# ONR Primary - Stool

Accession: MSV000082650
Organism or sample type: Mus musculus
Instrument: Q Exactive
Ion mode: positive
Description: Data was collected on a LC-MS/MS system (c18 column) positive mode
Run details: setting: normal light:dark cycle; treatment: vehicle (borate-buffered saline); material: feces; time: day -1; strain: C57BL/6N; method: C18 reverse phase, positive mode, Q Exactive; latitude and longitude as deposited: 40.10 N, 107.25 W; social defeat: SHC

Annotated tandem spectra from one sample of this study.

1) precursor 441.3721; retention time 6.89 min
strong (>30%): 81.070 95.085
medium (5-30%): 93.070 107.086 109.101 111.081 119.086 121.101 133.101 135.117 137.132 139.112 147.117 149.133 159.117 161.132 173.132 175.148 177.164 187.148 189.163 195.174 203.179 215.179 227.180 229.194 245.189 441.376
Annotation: Ion C30H49O2+, likely [M+H]+ of C30H48O2; structure open.
Peaks:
  441.376 C30H49O2+ precursor
  245.189 C17H25O+ (loss of C13H24O)
  229.194 C17H25+
  227.180 C17H23+
  215.179 C16H23+
  203.179 C15H23+
  195.174 C13H23O+
  187.148 C14H19+
  177.164 C13H21+
  175.148 C13H19+
  173.132 C13H17+
  161.132 C12H17+
  159.117 C12H15+
  149.133 C11H17+
  147.117 C11H15+
  139.112 C9H15O+
  137.132 C10H17+
  135.117 C10H15+
  133.101 C10H13+
  121.101 C9H13+
  119.086 C9H11+
  111.081 C7H11O+
  109.101 C8H13+
  107.086 C8H11+
  95.085 C7H11+
  93.070 C7H9+
  81.070 C6H9+
Candidates, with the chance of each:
  0.20 Soyaspongenol C, CC1(C)C=CC2(C)CCC3(C)C(=CCC4C5(C)CCC(O)C(C)(CO)C5CCC43C)C2C1 as [M+H]+
  0.08 soyasapogenol B, CC1(C)CC(O)C2(C)CCC3(C)C(=CCC4C5(C)CCC(O)C(C)(CO)C5CCC43C)C2C1 as [M+H-H2O]+
  0.03 CC1C(=O)CCC2C1(C)CCC1C2(C)CCC2(C)C3CC(C)(CO)CCC3(CO)CCC12C as [M+H-H2O]+
  0.69 something else

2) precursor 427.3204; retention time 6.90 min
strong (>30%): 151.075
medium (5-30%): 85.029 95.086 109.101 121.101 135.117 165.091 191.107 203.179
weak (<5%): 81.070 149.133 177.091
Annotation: The ion is C28H43O3+. Class: Prenol lipids.
Peaks:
  203.179 C15H23+
  191.107 C12H15O2+
  177.091 C11H13O2+
  165.091 C10H13O2+
  151.075 C9H11O2+
  149.133 C11H17+
  135.117 C10H15+
  121.101 C9H13+
  109.101 C8H13+
  95.086 C7H11+
  85.029 C4H5O2+
  81.070 C6H9+

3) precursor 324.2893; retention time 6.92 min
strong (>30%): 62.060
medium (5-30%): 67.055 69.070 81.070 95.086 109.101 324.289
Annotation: Lipid NAE 18:2 (C20H37NO2, [M+H]+); chains and positions are not fixed.
Peaks:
  324.289 C20H38NO2+ precursor
  109.101 C8H13+
  95.086 C7H11+
  81.070 C6H9+
  69.070 C5H9+
  67.055 C5H7+
  62.060 C2H8NO+

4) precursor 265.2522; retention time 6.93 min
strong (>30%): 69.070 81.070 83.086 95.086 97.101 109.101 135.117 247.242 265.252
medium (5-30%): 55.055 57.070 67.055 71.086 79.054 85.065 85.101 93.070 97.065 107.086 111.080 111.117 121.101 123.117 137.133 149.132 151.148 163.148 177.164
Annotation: Lipid FA 18:1 (C18H34O2, [M+H-H2O]+), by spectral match.
Peaks:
  265.252 C18H33O+ precursor
  247.242 C18H31+ (loss of H2O)
  177.164 C13H21+ (loss of C5H12O)
  163.148 C12H19+ (loss of C6H14O)
  151.148 C11H19+ (loss of C7H14O)
  149.132 C11H17+ (loss of C7H16O)
  137.133 C10H17+ (loss of C8H16O)
  135.117 C10H15+ (loss of C8H18O)
  123.117 C9H15+ (loss of C9H18O)
  121.101 C9H13+ (loss of C9H20O)
  111.117 C8H15+ (loss of C10H18O)
  111.080 C7H11O+ (loss of C11H22)
  109.101 C8H13+ (loss of C10H20O)
  107.086 C8H11+ (loss of C10H22O)
  97.101 C7H13+ (loss of C11H20O)
  97.065 C6H9O+ (loss of C12H24)
  95.086 C7H11+ (loss of C11H22O)
  93.070 C7H9+ (loss of C11H24O)
  85.101 C6H13+ (loss of C12H20O)
  85.065 C5H9O+ (loss of C13H24)
  83.086 C6H11+ (loss of C12H22O)
  81.070 C6H9+ (loss of C12H24O)
  79.054 C6H7+ (loss of C12H26O)
  71.086 C5H11+ (loss of C13H22O)
  69.070 C5H9+ (loss of C13H24O)
  67.055 C5H7+ (loss of C13H26O)
  57.070 C4H9+
  55.055 C4H7+

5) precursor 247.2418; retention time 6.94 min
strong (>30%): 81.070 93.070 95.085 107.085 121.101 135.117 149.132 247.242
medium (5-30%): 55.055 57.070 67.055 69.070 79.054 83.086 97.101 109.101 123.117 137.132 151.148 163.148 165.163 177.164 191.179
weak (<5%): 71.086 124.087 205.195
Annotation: The ion is C18H31+.
Peaks:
  247.242 C18H31+ precursor
  205.195 C15H25+ (loss of C3H6)
  191.179 C14H23+ (loss of C4H8)
  177.164 C13H21+ (loss of C5H10)
  165.163 C12H21+ (loss of C6H10)
  163.148 C12H19+ (loss of C6H12)
  151.148 C11H19+ (loss of C7H12)
  149.132 C11H17+ (loss of C7H14)
  137.132 C10H17+ (loss of C8H14)
  135.117 C10H15+ (loss of C8H16)
  123.117 C9H15+ (loss of C9H16)
  121.101 C9H13+ (loss of C9H18)
  109.101 C8H13+ (loss of C10H18)
  107.085 C8H11+ (loss of C10H20)
  97.101 C7H13+ (loss of C11H18)
  95.085 C7H11+ (loss of C11H20)
  93.070 C7H9+ (loss of C11H22)
  83.086 C6H11+ (loss of C12H20)
  81.070 C6H9+ (loss of C12H22)
  79.054 C6H7+ (loss of C12H24)
  71.086 C5H11+ (loss of C13H20)
  69.070 C5H9+ (loss of C13H22)
  67.055 C5H7+ (loss of C13H24)
  57.070 C4H9+ (loss of C14H22)
  55.055 C4H7+ (loss of C14H24)

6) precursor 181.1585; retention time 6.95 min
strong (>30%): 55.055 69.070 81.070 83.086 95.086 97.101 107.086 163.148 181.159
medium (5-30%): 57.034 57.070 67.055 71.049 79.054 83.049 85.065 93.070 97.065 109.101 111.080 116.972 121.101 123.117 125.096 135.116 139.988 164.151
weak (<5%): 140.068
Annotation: The ion is C12H21O+.
Peaks:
  181.159 C12H21O+ precursor
  163.148 C12H19+ (loss of H2O)
  135.116 C10H15+ (loss of C2H6O)
  125.096 C8H13O+ (loss of C4H8)
  123.117 C9H15+ (loss of C3H6O)
  121.101 C9H13+ (loss of C3H8O)
  111.080 C7H11O+ (loss of C5H10)
  109.101 C8H13+ (loss of C4H8O)
  107.086 C8H11+ (loss of C4H10O)
  97.101 C7H13+ (loss of C5H8O)
  97.065 C6H9O+ (loss of C6H12)
  95.086 C7H11+ (loss of C5H10O)
  93.070 C7H9+ (loss of C5H12O)
  85.065 C5H9O+ (loss of C7H12)
  83.086 C6H11+ (loss of C6H10O)
  83.049 C5H7O+ (loss of C7H14)
  81.070 C6H9+ (loss of C6H12O)
  79.054 C6H7+ (loss of C6H14O)
  71.049 C4H7O+ (loss of C8H14)
  69.070 C5H9+ (loss of C7H12O)
  67.055 C5H7+ (loss of C7H14O)
  57.070 C4H9+ (loss of C8H12O)
  57.034 C3H5O+ (loss of C9H16)
  55.055 C4H7+ (loss of C8H14O)

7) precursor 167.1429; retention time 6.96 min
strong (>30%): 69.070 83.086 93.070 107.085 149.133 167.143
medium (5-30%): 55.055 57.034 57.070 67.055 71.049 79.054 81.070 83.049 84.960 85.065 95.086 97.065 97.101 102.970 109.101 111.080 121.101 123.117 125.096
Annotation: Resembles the [M+H-2H2O]+ spectrum of 12-Hydroxy lauric acid (O=C(O)CCCCCCCCCCCO, m/z 181.1587); the precursor differs by -CH2. That gives C11H19O+. Treat the relationship as a lead only.
Peaks:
  167.143 C11H19O+ precursor
  149.133 C11H17+ (loss of H2O)
  125.096 C8H13O+ (loss of C3H6)
  123.117 C9H15+ (loss of C2H4O)
  121.101 C9H13+ (loss of C2H6O)
  111.080 C7H11O+ (loss of C4H8)
  109.101 C8H13+ (loss of C3H6O)
  107.085 C8H11+ (loss of C3H8O)
  97.101 C7H13+ (loss of C4H6O)
  97.065 C6H9O+ (loss of C5H10)
  95.086 C7H11+ (loss of C4H8O)
  93.070 C7H9+ (loss of C4H10O)
  85.065 C5H9O+ (loss of C6H10)
  83.086 C6H11+ (loss of C5H8O)
  83.049 C5H7O+ (loss of C6H12)
  81.070 C6H9+ (loss of C5H10O)
  79.054 C6H7+ (loss of C5H12O)
  71.049 C4H7O+ (loss of C7H12)
  69.070 C5H9+ (loss of C6H10O)
  67.055 C5H7+ (loss of C6H12O)
  57.070 C4H9+ (loss of C7H10O)
  57.034 C3H5O+ (loss of C8H14)
  55.055 C4H7+ (loss of C7H12O)

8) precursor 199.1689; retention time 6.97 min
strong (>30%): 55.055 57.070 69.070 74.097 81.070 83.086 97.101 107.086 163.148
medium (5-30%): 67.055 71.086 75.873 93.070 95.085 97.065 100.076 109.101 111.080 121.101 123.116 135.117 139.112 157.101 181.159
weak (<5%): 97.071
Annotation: The ion is C12H23O2+.
Peaks:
  181.159 C12H21O+ (loss of H2O)
  163.148 C12H19+ (loss of 2 H2O)
  139.112 C9H15O+ (loss of C3H8O)
  135.117 C10H15+ (loss of C2H8O2)
  123.116 C9H15+ (loss of C3H8O2)
  121.101 C9H13+ (loss of C3H10O2)
  111.080 C7H11O+ (loss of C5H12O)
  109.101 C8H13+ (loss of C4H10O2)
  107.086 C8H11+ (loss of C4H12O2)
  97.101 C7H13+ (loss of C5H10O2)
  97.065 C6H9O+ (loss of C6H14O)
  95.085 C7H11+ (loss of C5H12O2)
  93.070 C7H9+ (loss of C5H14O2)
  83.086 C6H11+ (loss of C6H12O2)
  81.070 C6H9+ (loss of C6H14O2)
  71.086 C5H11+ (loss of C7H12O2)
  69.070 C5H9+ (loss of C7H14O2)
  67.055 C5H7+ (loss of C7H16O2)
  57.070 C4H9+ (loss of C8H14O2)
  55.055 C4H7+ (loss of C8H16O2)
Candidates, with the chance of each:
  0.30 5-Dodecanolide, CCCCCCCC1CCCC(=O)O1 as [M+H]+
  0.03 3-hydroxylauric acid, CCCCCCCCCC(O)CC(=O)O as [M+H-H2O]+
  0.67 something else

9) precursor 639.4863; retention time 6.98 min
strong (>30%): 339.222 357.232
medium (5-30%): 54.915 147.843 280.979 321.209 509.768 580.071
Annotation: Not annotated.

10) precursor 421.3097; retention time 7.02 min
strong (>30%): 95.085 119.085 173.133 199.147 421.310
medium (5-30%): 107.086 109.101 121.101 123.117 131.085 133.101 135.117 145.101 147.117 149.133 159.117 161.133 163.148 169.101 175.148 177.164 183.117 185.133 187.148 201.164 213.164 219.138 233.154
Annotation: The ion is C29H41O2+.
Peaks:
  421.310 C29H41O2+ precursor
  233.154 C15H21O2+ (loss of C14H20)
  219.138 C14H19O2+
  213.164 C16H21+
  201.164 C15H21+
  199.147 C15H19+
  187.148 C14H19+
  185.133 C14H17+
  183.117 C14H15+
  177.164 C13H21+
  175.148 C13H19+
  173.133 C13H17+
  169.101 C13H13+
  163.148 C12H19+
  161.133 C12H17+
  159.117 C12H15+
  149.133 C11H17+
  147.117 C11H15+
  145.101 C11H13+
  135.117 C10H15+
  133.101 C10H13+
  131.085 C10H11+
  123.117 C9H15+
  121.101 C9H13+
  119.085 C9H11+
  109.101 C8H13+
  107.086 C8H11+
  95.085 C7H11+

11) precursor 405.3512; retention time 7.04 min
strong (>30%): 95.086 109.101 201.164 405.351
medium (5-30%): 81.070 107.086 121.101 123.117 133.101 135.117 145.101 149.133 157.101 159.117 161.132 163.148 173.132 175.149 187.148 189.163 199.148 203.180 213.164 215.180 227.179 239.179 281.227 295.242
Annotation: The ion is C30H45+.
Peaks:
  405.351 C30H45+ precursor
  295.242 C22H31+ (loss of C8H14)
  281.227 C21H29+ (loss of C9H16)
  239.179 C18H23+ (loss of C12H22)
  227.179 C17H23+ (loss of C13H22)
  215.180 C16H23+ (loss of C14H22)
  213.164 C16H21+ (loss of C14H24)
  203.180 C15H23+
  201.164 C15H21+
  199.148 C15H19+
  189.163 C14H21+
  187.148 C14H19+
  175.149 C13H19+
  173.132 C13H17+
  163.148 C12H19+
  161.132 C12H17+
  159.117 C12H15+
  157.101 C12H13+
  149.133 C11H17+
  145.101 C11H13+
  135.117 C10H15+
  133.101 C10H13+
  123.117 C9H15+
  121.101 C9H13+
  109.101 C8H13+
  107.086 C8H11+
  95.086 C7H11+
  81.070 C6H9+

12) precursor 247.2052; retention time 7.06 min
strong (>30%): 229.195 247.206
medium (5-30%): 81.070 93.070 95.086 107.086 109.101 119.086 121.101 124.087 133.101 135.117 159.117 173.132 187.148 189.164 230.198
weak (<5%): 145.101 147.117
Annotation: The ion is C17H27O+.
Peaks:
  247.206 C17H27O+ precursor
  229.195 C17H25+ (loss of H2O)
  189.164 C14H21+ (loss of C3H6O)
  187.148 C14H19+ (loss of C3H8O)
  173.132 C13H17+ (loss of C4H10O)
  159.117 C12H15+ (loss of C5H12O)
  147.117 C11H15+ (loss of C6H12O)
  145.101 C11H13+ (loss of C6H14O)
  135.117 C10H15+ (loss of C7H12O)
  133.101 C10H13+ (loss of C7H14O)
  121.101 C9H13+ (loss of C8H14O)
  119.086 C9H11+ (loss of C8H16O)
  109.101 C8H13+ (loss of C9H14O)
  107.086 C8H11+ (loss of C9H16O)
  95.086 C7H11+ (loss of C10H16O)
  93.070 C7H9+ (loss of C10H18O)
  81.070 C6H9+ (loss of C11H18O)
Candidates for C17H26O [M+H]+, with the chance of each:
  0.13 CC(=O)CC1(C)C2CC3(CC=C2C)C(C)CCC13
  0.03 CCC=CCC=CCC=CCC=CCCC(C)=O (in silico)
  0.84 something else
